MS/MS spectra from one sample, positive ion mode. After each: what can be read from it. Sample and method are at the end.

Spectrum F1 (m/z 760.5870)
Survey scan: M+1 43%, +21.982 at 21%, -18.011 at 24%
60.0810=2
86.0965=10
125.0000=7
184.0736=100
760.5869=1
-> Likely formula C42H82NO8P ([M+H]+, ion C42H83NO8P+). Likely class: Glycerophospholipids. Estimated probability 0.94. It comes off at 1112 s. Collision energy 32.

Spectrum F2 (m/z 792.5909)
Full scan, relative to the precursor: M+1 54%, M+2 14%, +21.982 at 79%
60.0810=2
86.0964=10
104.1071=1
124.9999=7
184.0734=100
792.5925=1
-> Fragment formulas: 184.0734 C5H15NO4P+, 86.0964 C5H12N+. Lipid: PC O-38:6 (C46H82NO7P, [M+H]+). It comes off at 1110 s. Collision energy 32.

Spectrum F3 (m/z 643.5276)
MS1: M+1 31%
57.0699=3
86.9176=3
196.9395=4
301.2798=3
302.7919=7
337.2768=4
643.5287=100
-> Unassigned. It comes off at 1109 s. Collision energy 32.

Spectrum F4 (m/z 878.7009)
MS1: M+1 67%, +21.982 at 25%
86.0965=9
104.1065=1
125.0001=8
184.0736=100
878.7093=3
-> Peaks explained: 184.0736 C5H15NO4P+, 86.0965 C5H12N+. [M+H]+ of PC O-44:5, C52H96NO7P. Estimated probability 0.98. It comes off at 1114 s. Collision energy 32.

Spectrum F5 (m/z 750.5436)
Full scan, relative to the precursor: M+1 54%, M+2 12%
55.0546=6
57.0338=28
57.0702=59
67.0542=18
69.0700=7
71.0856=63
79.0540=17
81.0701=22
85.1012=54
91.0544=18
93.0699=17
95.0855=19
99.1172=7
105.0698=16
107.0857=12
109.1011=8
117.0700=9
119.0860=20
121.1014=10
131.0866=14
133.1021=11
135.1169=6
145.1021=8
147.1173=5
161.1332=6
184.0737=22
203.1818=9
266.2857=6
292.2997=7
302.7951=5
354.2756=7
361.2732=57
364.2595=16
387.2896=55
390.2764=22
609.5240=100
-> Composition C43H77NO7P+; not identified further. Likely class: Glycerophospholipids. Estimated probability 0.96. It comes off at 1111 s. Collision energy 32.

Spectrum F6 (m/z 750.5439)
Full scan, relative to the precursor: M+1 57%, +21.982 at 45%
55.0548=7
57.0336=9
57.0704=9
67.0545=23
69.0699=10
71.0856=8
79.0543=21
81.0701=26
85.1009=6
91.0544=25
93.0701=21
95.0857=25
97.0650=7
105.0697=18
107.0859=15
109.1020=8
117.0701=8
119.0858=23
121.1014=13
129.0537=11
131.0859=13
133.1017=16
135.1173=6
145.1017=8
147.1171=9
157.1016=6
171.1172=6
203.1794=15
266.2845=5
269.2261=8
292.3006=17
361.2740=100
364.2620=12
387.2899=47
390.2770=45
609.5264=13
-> [M+H]+ of PE O-38:6, C43H76NO7P. Estimated probability 0.96. It comes off at 1114 s. Collision energy 32.

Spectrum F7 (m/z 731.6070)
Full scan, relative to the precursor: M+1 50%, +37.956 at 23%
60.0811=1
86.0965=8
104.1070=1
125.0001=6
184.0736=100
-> SM 36:1;O2, C41H83N2O6P, [M+H]+; sphingomyelin by its class-specific fragments. Only the total of carbons and double bonds is known. It comes off at 1111 s. Collision energy 32.

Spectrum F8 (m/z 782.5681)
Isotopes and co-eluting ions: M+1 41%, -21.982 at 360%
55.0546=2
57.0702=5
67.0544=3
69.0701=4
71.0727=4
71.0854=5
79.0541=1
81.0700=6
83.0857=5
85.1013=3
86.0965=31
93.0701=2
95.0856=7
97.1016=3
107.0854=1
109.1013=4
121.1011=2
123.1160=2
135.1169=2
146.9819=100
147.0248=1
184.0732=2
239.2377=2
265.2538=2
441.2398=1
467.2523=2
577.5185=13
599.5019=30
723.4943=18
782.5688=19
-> Main product ions: 723.4943 C39H73NaO8P+, 146.9819 C2H5NaO4P+, 95.0856 C7H11+, 86.0965 C5H12N+. Composition C42H82NNaO8P+; not identified further. Likely class: Glycerophospholipids. Estimated probability 1.00. It comes off at 1113 s. Collision energy 32.

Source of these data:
Instrument: Thermo Q Exactive HF-X Orbitrap
Run type: pooled QC
This injection: material: Seminal plasma; chromatography: Reversed phase; Acquity UPLC HSS T3 C18 (100 x 2.1mm, 1.8um)
Data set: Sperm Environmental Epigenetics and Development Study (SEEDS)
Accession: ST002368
